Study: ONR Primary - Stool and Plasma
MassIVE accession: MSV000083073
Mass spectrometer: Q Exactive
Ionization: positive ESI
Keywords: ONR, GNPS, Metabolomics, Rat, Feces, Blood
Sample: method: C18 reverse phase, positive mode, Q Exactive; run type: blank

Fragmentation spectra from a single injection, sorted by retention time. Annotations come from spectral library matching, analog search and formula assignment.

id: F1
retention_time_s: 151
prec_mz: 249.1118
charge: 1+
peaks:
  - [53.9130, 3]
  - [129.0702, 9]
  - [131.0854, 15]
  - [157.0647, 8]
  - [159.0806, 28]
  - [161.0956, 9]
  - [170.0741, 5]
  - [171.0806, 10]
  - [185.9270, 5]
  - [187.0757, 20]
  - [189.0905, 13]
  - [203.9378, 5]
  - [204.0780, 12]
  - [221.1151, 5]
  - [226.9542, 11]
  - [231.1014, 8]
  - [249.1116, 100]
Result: Ion formula C14H17O4+; adduct and structure open. Confidence 1.00.
Fragment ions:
129.0702: C10H9+
131.0854: C10H11+
157.0647: C11H9O+ (C3H8O3 lost)
159.0806: C11H11O+ (C3H6O3 lost)
161.0956: C11H13O+ (C3H4O3 lost)
171.0806: C12H11O+ (C2H6O3 lost)
187.0757: C12H11O2+ (C2H6O2 lost)
189.0905: C12H13O2+ (C2H4O2 lost)
204.0780: C12H12O3+•
231.1014: C14H15O3+ (H2O lost)
249.1116: C14H17O4+ (precursor)

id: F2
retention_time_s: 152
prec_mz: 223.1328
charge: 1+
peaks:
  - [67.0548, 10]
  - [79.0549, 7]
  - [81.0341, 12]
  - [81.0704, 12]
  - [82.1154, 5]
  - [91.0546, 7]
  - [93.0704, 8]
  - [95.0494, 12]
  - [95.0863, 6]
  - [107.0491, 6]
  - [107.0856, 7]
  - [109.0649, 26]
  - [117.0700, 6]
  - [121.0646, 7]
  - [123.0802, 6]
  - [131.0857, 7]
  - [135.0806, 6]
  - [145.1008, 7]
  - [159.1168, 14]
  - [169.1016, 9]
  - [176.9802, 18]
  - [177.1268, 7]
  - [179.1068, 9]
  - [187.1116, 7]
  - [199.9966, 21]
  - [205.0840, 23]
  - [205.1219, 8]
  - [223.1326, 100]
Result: Ion formula C13H19O3+; adduct and structure open. Confidence 0.99.
Fragment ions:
67.0548: C5H7+
79.0549: C6H7+
81.0341: C5H5O+
81.0704: C6H9+
91.0546: C7H7+
93.0704: C7H9+
95.0494: C6H7O+
95.0863: C7H11+
107.0491: C7H7O+
107.0856: C8H11+
109.0649: C7H9O+
117.0700: C9H9+
121.0646: C8H9O+
123.0802: C8H11O+
131.0857: C10H11+ (C3H8O3 lost)
135.0806: C9H11O+ (C4H8O2 lost)
145.1008: C11H13+ (C2H6O3 lost)
159.1168: C12H15+ (CH2O2 + H2O lost)
169.1016: C13H13+ (3 H2O lost)
177.1268: C12H17O+ (CH2O2 lost)
179.1068: C11H15O2+ (C2H4O lost)
187.1116: C13H15O+ (2 H2O lost)
205.1219: C13H17O2+ (H2O lost)
223.1326: C13H19O3+ (precursor)
Structure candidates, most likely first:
7% 8-(3-hydroxy-5-oxocyclopenten-1-yl)octanoic acid, O=C(O)CCCCCCCC1=CC(O)CC1=O as [M+H-H2O]+
5% 8-(5-oxocyclopenten-1-yl)oct-6-enoic acid, O=C(O)CCCCC=CCC1=CCCC1=O as [M+H]+
5% O=C(O)CCCCCCC1C(=O)C=CC1CO as [M+H-H2O]+
83% other

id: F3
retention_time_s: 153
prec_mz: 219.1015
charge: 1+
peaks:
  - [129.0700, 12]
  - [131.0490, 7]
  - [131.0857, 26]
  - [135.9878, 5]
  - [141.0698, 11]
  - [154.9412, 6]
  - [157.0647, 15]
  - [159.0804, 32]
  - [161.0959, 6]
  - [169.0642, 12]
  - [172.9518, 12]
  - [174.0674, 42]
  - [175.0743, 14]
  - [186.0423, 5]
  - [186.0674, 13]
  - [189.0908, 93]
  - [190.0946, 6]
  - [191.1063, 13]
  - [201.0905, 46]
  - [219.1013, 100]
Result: Ion formula C13H15O3+; adduct and structure open. Confidence 1.00.
Fragment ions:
129.0700: C10H9+ (C3H6O3 lost)
131.0490: C9H7O+ (C4H8O2 lost)
131.0857: C10H11+ (C3H4O3 lost)
141.0698: C11H9+ (C2H6O3 lost)
157.0647: C11H9O+ (C2H6O2 lost)
159.0804: C11H11O+ (C2H4O2 lost)
161.0959: C11H13O+ (C2H2O2 lost)
169.0642: C12H9O+ (CH6O2 lost)
174.0674: C11H10O2+•
186.0674: C12H10O2+•
189.0908: C12H13O2+ (CH2O lost)
191.1063: C12H15O2+ (CO lost)
201.0905: C13H13O2+ (H2O lost)
219.1013: C13H15O3+ (precursor)

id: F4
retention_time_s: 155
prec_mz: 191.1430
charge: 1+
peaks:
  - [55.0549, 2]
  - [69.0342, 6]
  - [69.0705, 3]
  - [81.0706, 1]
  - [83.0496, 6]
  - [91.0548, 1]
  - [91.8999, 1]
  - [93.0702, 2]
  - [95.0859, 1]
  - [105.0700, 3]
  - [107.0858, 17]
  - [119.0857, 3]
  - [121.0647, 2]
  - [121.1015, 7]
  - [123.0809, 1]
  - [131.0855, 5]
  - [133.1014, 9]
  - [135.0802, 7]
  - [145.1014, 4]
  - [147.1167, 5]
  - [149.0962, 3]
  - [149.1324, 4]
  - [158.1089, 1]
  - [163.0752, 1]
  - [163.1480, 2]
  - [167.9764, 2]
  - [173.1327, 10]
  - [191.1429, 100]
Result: Ion formula C13H19O+; adduct and structure open. Confidence 1.00.
Fragment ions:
55.0549: C4H7+
69.0342: C4H5O+
69.0705: C5H9+
81.0706: C6H9+
83.0496: C5H7O+
91.0548: C7H7+
93.0702: C7H9+ (C6H10O lost)
95.0859: C7H11+ (C6H8O lost)
105.0700: C8H9+ (C5H10O lost)
107.0858: C8H11+ (C5H8O lost)
119.0857: C9H11+ (C4H8O lost)
121.0647: C8H9O+ (C5H10 lost)
121.1015: C9H13+ (C4H6O lost)
123.0809: C8H11O+ (C5H8 lost)
131.0855: C10H11+ (C3H8O lost)
133.1014: C10H13+ (C3H6O lost)
135.0802: C9H11O+ (C4H8 lost)
145.1014: C11H13+ (C2H6O lost)
147.1167: C11H15+ (C2H4O lost)
149.0962: C10H13O+ (C3H6 lost)
149.1324: C11H17+ (C2H2O lost)
163.1480: C12H19+ (CO lost)
173.1327: C13H17+ (H2O lost)
191.1429: C13H19O+ (precursor)

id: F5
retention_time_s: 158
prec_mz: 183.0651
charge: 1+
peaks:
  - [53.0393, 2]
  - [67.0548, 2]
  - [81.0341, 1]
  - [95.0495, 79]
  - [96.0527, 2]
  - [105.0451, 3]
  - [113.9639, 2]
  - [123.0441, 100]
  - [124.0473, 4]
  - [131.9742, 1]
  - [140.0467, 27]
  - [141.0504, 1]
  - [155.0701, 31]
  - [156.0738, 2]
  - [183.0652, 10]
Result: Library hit: Syringaldehyde; C9H10O4; [M+H]+; COc1cc(C=O)cc(OC)c1O.
Fragment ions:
53.0393: C4H5+
67.0548: C5H7+
81.0341: C5H5O+
95.0495: C6H7O+ (C3H4O3 lost)
123.0441: C7H7O2+ (C2H4O2 lost)
140.0467: C7H8O3+•
155.0701: C8H11O3+ (CO lost)
183.0652: C9H11O4+ (precursor)

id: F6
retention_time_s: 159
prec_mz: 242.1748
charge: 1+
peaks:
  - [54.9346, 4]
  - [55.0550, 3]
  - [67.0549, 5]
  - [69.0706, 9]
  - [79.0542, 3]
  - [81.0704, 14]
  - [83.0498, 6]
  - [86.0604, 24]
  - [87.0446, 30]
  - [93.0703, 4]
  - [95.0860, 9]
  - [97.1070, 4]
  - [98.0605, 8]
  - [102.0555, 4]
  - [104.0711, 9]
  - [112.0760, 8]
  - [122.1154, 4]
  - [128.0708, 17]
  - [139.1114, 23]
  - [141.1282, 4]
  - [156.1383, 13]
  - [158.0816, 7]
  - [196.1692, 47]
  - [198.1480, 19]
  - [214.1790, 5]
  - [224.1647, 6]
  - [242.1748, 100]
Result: Ion formula C13H24NO3+; adduct and structure open. Confidence 0.98.
Fragment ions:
55.0550: C4H7+
67.0549: C5H7+
69.0706: C5H9+
79.0542: C6H7+
81.0704: C6H9+
83.0498: C5H7O+
86.0604: C4H8NO+
87.0446: C4H7O2+
93.0703: C7H9+
95.0860: C7H11+
98.0605: C5H8NO+
102.0555: C4H8NO2+
104.0711: C4H10NO2+
112.0760: C6H10NO+
128.0708: C6H10NO2+
139.1114: C9H15O+
141.1282: C9H17O+
156.1383: C9H18NO+ (C4H6O2 lost)
158.0816: C7H12NO3+ (C6H12 lost)
196.1692: C12H22NO+ (CH2O2 lost)
224.1647: C13H22NO2+ (H2O lost)
242.1748: C13H24NO3+ (precursor)

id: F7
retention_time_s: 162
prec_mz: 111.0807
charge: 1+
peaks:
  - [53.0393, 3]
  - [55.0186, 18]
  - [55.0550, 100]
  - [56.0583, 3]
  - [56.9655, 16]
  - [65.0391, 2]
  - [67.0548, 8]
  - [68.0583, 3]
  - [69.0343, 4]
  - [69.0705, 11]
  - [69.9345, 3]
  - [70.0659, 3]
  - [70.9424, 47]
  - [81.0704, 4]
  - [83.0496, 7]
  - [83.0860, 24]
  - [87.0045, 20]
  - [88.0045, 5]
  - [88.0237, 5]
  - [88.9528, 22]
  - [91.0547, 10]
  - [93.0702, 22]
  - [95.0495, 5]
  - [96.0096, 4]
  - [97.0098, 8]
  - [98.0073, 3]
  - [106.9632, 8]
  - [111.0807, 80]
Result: Ion formula C7H11O+; adduct and structure open. Confidence 0.98.
Fragment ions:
55.0186: C3H3O+ (C4H8 lost)
55.0550: C4H7+ (C3H4O lost)
67.0548: C5H7+ (C2H4O lost)
69.0705: C5H9+ (C2H2O lost)
81.0704: C6H9+ (CH2O lost)
83.0496: C5H7O+ (C2H4 lost)
83.0860: C6H11+ (CO lost)
93.0702: C7H9+ (H2O lost)
95.0495: C6H7O+ (CH4 lost)
111.0807: C7H11O+ (precursor)

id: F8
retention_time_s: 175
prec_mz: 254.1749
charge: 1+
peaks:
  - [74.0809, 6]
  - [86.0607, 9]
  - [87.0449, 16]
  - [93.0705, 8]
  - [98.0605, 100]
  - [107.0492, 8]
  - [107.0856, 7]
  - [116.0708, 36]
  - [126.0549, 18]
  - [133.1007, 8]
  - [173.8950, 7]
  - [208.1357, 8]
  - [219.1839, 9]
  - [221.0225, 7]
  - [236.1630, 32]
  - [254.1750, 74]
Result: Ion formula C14H24NO3+; adduct and structure open. Confidence 0.99.
Fragment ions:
86.0607: C4H8NO+
87.0449: C4H7O2+
93.0705: C7H9+
98.0605: C5H8NO+
107.0492: C7H7O+
107.0856: C8H11+
116.0708: C5H10NO2+
126.0549: C6H8NO2+
133.1007: C10H13+
254.1750: C14H24NO3+ (precursor)

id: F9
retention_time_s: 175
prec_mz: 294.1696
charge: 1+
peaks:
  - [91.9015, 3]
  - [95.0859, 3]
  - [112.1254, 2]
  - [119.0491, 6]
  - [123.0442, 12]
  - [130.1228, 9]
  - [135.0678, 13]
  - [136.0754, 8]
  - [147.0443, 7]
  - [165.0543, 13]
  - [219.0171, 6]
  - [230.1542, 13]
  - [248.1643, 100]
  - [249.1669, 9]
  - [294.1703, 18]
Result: Level 3: related to the [M+H]+ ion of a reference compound, CC(CO)NC(Cc1ccc(O)cc1)C(=O)O, with +C4H6 (+54.0470 Da). That gives C16H23NO4 ([M+H]+).
Fragment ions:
119.0491: C8H7O+
123.0442: C7H7O2+
130.1228: C7H16NO+
135.0678: C8H9NO+•
136.0754: C8H10NO+
147.0443: C9H7O2+
165.0543: C9H9O3+
230.1542: C15H20NO+ (CH2O2 + H2O lost)
248.1643: C15H22NO2+ (CH2O2 lost)
294.1703: C16H24NO4+ (precursor)

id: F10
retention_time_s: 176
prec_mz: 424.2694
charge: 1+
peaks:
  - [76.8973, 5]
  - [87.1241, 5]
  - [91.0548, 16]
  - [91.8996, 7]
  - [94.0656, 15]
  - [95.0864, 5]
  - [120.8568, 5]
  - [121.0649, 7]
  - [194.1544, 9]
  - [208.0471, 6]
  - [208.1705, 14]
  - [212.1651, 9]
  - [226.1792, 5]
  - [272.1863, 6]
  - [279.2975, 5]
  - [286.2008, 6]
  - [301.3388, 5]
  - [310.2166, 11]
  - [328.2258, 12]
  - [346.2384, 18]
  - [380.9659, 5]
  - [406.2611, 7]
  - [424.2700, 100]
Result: Ion C23H38NO6+, likely [M+H]+ of C23H37NO6; structure open. Confidence 0.91.
Fragment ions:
91.0548: C7H7+
94.0656: C6H8N+
95.0864: C7H11+
121.0649: C8H9O+
194.1544: C12H20NO+
208.1705: C13H22NO+
212.1651: C12H22NO2+
272.1863: C14H26NO4+
310.2166: C21H28NO+
346.2384: C21H32NO3+ (C2H6O3 lost)
424.2700: C23H38NO6+ (precursor)

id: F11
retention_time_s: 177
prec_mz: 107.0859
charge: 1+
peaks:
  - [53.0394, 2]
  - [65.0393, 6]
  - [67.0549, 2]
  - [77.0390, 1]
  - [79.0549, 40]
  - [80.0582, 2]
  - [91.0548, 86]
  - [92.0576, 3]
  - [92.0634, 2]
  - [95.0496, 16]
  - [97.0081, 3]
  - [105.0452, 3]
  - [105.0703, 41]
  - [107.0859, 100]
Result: Ion formula C8H11+; adduct and structure open. Confidence 1.00.
Fragment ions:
65.0393: C5H5+ (C3H6 lost)
79.0549: C6H7+ (C2H4 lost)
91.0548: C7H7+ (CH4 lost)
107.0859: C8H11+ (precursor)
Structure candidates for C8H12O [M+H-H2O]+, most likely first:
7% 2,5-dimethylcyclohexa-2,4-dien-1-ol, CC1=CC=C(C)C(O)C1
6% 1,5-dimethylcyclohexa-2,4-dien-1-ol, CC1=CC=CC(C)(O)C1
5% 1,4-dimethylcyclohexa-2,4-dien-1-ol, CC1=CCC(C)(O)C=C1
82% other

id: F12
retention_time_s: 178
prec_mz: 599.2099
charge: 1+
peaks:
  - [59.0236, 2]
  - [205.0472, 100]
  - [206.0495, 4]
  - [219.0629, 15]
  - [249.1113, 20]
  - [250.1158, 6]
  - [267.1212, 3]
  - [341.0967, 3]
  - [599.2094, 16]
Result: Ion C29H36NaO12+, likely [M+Na]+ of C29H36O12; structure open. Confidence 0.99.
Fragment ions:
205.0472: C9H10NaO4+
219.0629: C10H12NaO4+
599.2094: C29H36NaO12+ (precursor)
